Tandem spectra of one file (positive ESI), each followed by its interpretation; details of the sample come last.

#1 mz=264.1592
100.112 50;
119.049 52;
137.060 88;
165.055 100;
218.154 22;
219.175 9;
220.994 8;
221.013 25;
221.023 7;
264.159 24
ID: C15H22NO3+; most likely C15H21NO3 as [M+H]+. No structure assigned. Class: Carboxylic acids and derivatives. tR 13.1 min.
Fragment ions: m/z 264.159 precursor | m/z 218.154 C14H20NO+ | m/z 165.055 C9H9O3+ | m/z 137.060 C8H9O2+ | m/z 119.049 C8H7O+ | m/z 100.112 C6H14N+
Ranked candidates for C15H21NO3 [M+H]+: 0.21 2-(cyclohexylamino)-2-(4-hydroxyphenyl)propanoic acid, CC(NC1CCCCC1)(C(=O)O)c1ccc(O)cc1 | 0.79 something else

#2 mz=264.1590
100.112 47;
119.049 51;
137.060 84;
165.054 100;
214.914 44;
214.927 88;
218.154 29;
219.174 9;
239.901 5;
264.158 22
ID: C15H22NO3+; most likely C15H21NO3 as [M+H]+. No structure assigned. Class: Carboxylic acids and derivatives. tR 13.4 min.
Fragment ions: m/z 264.158 precursor | m/z 218.154 C14H20NO+ | m/z 165.054 C9H9O3+ | m/z 137.060 C8H9O2+ | m/z 119.049 C8H7O+ | m/z 100.112 C6H14N+
Ranked candidates for C15H21NO3 [M+H]+: 0.21 2-(cyclohexylamino)-2-(4-hydroxyphenyl)propanoic acid, CC(NC1CCCCC1)(C(=O)O)c1ccc(O)cc1 | 0.79 something else

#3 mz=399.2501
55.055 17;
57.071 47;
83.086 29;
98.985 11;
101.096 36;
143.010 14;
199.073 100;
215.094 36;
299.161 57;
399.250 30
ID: Tri(butoxyethyl)phosphate, CCCCOCCOP(=O)(OCCOCCCC)OCCOCCCC; C18H39O7P, [M+H]+. No standard was run. Class: Organic phosphoric acids and derivatives. tR 10.1 min.
Fragment ions: m/z 399.250 precursor | m/z 299.161 C12H28O6P+ (*OP(=O)(OCCOCCCC)OCCOCCCC) | m/z 199.073 C6H16O5P+ | m/z 143.010 C2H8O5P+ | m/z 101.096 C6H13O+ (*CCOCCCC) | m/z 98.985 H4O4P+ | m/z 83.086 C6H11+ | m/z 57.071 C4H9+ (*CCCC) | m/z 55.055 C4H7+
Ranked candidates for C18H39O7P [M+H]+: 0.94 Tri(butoxyethyl)phosphate, CCCCOCCOP(=O)(OCCOCCCC)OCCOCCCC | 0.06 something else

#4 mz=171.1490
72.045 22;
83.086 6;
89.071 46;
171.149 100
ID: C9H19N2O+; most likely C9H18N2O as [M+H]+. No structure assigned. tR 11.0 min.
Fragment ions: m/z 171.149 precursor | m/z 89.071 C3H9N2O+ | m/z 83.086 C6H11+ | m/z 72.045 C3H6NO+
Ranked candidates for C9H18N2O [M+H]+: 0.28 3-Cyclohexyl-1,1-dimethylurea, CN(C)C(=O)NC1CCCCC1 | 0.72 something else

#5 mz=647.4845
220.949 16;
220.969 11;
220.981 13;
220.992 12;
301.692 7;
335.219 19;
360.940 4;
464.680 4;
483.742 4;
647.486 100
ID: Unknown. tR 14.2 min.

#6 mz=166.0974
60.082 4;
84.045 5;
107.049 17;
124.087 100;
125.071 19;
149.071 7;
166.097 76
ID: C8H12N3O+; most likely C8H11N3O as [M+H]+. No structure assigned. tR 11.9 min.
Fragment ions: m/z 166.097 precursor | m/z 149.071 C8H9N2O+ | m/z 125.071 C6H9N2O+ | m/z 124.087 C6H10N3+ | m/z 107.049 C7H7O+ | m/z 84.045 C4H6NO+
Ranked candidates for C8H11N3O [M+H]+: 0.09 N-(2,5-dimethylpyrimidin-4-yl)acetamide, CC(=O)Nc1nc(C)ncc1C (in silico) | 0.04 CC(=O)Nc1cnc(C)nc1C (in silico) | 0.04 CC(=O)Nc1nc(C)cnc1C (in silico) | 0.83 something else

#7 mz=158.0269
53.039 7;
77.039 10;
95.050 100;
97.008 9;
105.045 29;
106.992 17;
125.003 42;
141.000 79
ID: The ion is C6H8NO2S+. tR 15.6 min.
Fragment ions: m/z 141.000 C6H5O2S+ | m/z 95.050 C6H7O+ | m/z 77.039 C6H5+ | m/z 53.039 C4H5+

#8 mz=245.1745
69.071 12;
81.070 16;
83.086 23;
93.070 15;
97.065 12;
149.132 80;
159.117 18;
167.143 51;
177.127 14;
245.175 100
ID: Level 3: related to the [M+H]+ ion of Dodecanedioic acid, O=C(O)CCCCCCCCCCC(=O)O, with +CH2 (+14.0157 Da). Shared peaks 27, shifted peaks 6. So [M+H]+ of C13H24O4. Likely change: one more CH2 (methylated form or homolog). The link is tentative. tR 9.2 min.
Fragment ions: m/z 245.175 precursor | m/z 177.127 C12H17O+ | m/z 167.143 C11H19O+ | m/z 159.117 C12H15+ | m/z 149.132 C11H17+ | m/z 97.065 C6H9O+ | m/z 93.070 C7H9+ | m/z 83.086 C6H11+ | m/z 81.070 C6H9+ | m/z 69.071 C5H9+

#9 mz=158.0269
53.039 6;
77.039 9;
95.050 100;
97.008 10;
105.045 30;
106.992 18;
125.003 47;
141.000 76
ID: The ion is C6H8NO2S+. tR 15.1 min.
Fragment ions: m/z 141.000 C6H5O2S+ | m/z 95.050 C6H7O+ | m/z 77.039 C6H5+ | m/z 53.039 C4H5+

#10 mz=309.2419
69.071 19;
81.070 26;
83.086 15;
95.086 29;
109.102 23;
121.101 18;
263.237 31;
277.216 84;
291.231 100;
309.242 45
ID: The ion is C19H33O3+. Class: Fatty Acyls. tR 10.8 min.
Fragment ions: m/z 309.242 precursor | m/z 291.231 C19H31O2+ | m/z 277.216 C18H29O2+ | m/z 263.237 C18H31O+ | m/z 121.101 C9H13+ | m/z 109.102 C8H13+ | m/z 95.086 C7H11+ | m/z 83.086 C6H11+ | m/z 81.070 C6H9+ | m/z 69.071 C5H9+

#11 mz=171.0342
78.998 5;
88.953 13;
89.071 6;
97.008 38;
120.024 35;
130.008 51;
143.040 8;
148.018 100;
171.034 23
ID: No confident match or formula. tR 14.3 min.

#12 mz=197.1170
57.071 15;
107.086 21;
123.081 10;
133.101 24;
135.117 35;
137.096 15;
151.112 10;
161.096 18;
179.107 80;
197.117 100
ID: C11H16O3, [M+H]+: Loliolide or an isomer (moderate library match). O1C(=O)C=C2C(C)(C)CC(O)CC12C. tR 14.8 min.
Fragment ions: m/z 197.117 precursor | m/z 179.107 C11H15O2+ | m/z 161.096 C11H13O+ | m/z 151.112 C10H15O+ | m/z 137.096 C9H13O+ | m/z 135.117 C10H15+ | m/z 133.101 C10H13+ | m/z 123.081 C8H11O+ | m/z 107.086 C8H11+

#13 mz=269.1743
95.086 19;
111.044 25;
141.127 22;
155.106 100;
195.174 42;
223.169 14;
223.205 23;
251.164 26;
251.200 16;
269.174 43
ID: The ion is C15H25O4+. tR 9.9 min.
Fragment ions: m/z 269.174 precursor | m/z 251.164 C15H23O3+ | m/z 223.169 C14H23O2+ | m/z 195.174 C13H23O+ | m/z 155.106 C9H15O2+ | m/z 141.127 C9H17O+ | m/z 111.044 C6H7O2+ | m/z 95.086 C7H11+

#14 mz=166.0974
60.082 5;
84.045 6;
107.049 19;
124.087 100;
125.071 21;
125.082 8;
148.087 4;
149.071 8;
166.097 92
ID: C8H12N3O+; most likely C8H11N3O as [M+H]+. No structure assigned. tR 12.4 min.
Fragment ions: m/z 166.097 precursor | m/z 149.071 C8H9N2O+ | m/z 148.087 C8H10N3+ | m/z 125.071 C6H9N2O+ | m/z 124.087 C6H10N3+ | m/z 107.049 C7H7O+ | m/z 84.045 C4H6NO+
Ranked candidates for C8H11N3O [M+H]+: 0.09 N-(2,5-dimethylpyrimidin-4-yl)acetamide, CC(=O)Nc1nc(C)ncc1C (in silico) | 0.04 CC(=O)Nc1cnc(C)nc1C (in silico) | 0.04 CC(=O)Nc1nc(C)cnc1C (in silico) | 0.83 something else

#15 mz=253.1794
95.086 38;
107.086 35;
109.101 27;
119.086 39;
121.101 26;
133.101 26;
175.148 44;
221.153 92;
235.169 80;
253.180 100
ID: The ion is C15H25O3+. tR 9.1 min.
Fragment ions: m/z 253.180 precursor | m/z 235.169 C15H23O2+ | m/z 221.153 C14H21O2+ | m/z 175.148 C13H19+ | m/z 133.101 C10H13+ | m/z 121.101 C9H13+ | m/z 119.086 C9H11+ | m/z 109.101 C8H13+ | m/z 107.086 C8H11+ | m/z 95.086 C7H11+

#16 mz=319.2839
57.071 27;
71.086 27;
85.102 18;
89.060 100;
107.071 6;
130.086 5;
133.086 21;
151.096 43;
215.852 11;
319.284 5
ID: Triethylene Glycol Monododecyl Ether, C18H38O4, [M+H]+, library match (level 2). SMILES CCCCCCCCCCCCOCCOCCOCCO Chain, branch and double-bond positions are not determined. tR 10.9 min.
Fragment ions: m/z 319.284 precursor | m/z 151.096 C6H15O4+ | m/z 107.071 C4H11O3+ | m/z 85.102 C6H13+ | m/z 71.086 C5H11+ | m/z 57.071 C4H9+

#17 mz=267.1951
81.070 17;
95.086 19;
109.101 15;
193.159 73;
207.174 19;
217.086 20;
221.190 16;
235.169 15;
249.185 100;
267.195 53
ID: The ion is C16H27O3+. Possibly formed in the source. tR 10.0 min.
Fragment ions: m/z 267.195 precursor | m/z 249.185 C16H25O2+ | m/z 235.169 C15H23O2+ | m/z 221.190 C15H25O+ | m/z 207.174 C14H23O+ | m/z 193.159 C13H21O+ | m/z 109.101 C8H13+ | m/z 95.086 C7H11+ | m/z 81.070 C6H9+

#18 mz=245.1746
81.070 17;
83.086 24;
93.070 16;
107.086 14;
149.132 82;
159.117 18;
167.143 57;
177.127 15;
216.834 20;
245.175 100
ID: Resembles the [M+H]+ spectrum of Dodecanedioic acid (O=C(O)CCCCCCCCCCC(=O)O, m/z 231.1591); the precursor differs by +CH2. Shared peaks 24, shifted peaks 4. Formula C13H24O4, [M+H]+. Probably one more CH2 (methylated form or homolog); the site is not known. The link is tentative. tR 10.1 min.
Fragment ions: m/z 245.175 precursor | m/z 177.127 C12H17O+ | m/z 167.143 C11H19O+ | m/z 159.117 C12H15+ | m/z 149.132 C11H17+ | m/z 107.086 C8H11+ | m/z 93.070 C7H9+ | m/z 83.086 C6H11+ | m/z 81.070 C6H9+

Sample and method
Source given for the study: Synechococcus and Environmental
Acquired on: Q-Exactive HF
Study design: An interlaboratory comparison of dissolved organic matter (DOM) samples analysed by LC-MS/MS in one lab. Samples include environmental and Synechococcus-derived DOM extracts, with dilution or mixing series, plus blanks and a QC mix.
Preparation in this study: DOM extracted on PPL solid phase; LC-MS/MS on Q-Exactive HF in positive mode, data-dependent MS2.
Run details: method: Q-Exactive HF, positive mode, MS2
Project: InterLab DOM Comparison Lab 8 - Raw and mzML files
Keywords: InterLab DOM Samples
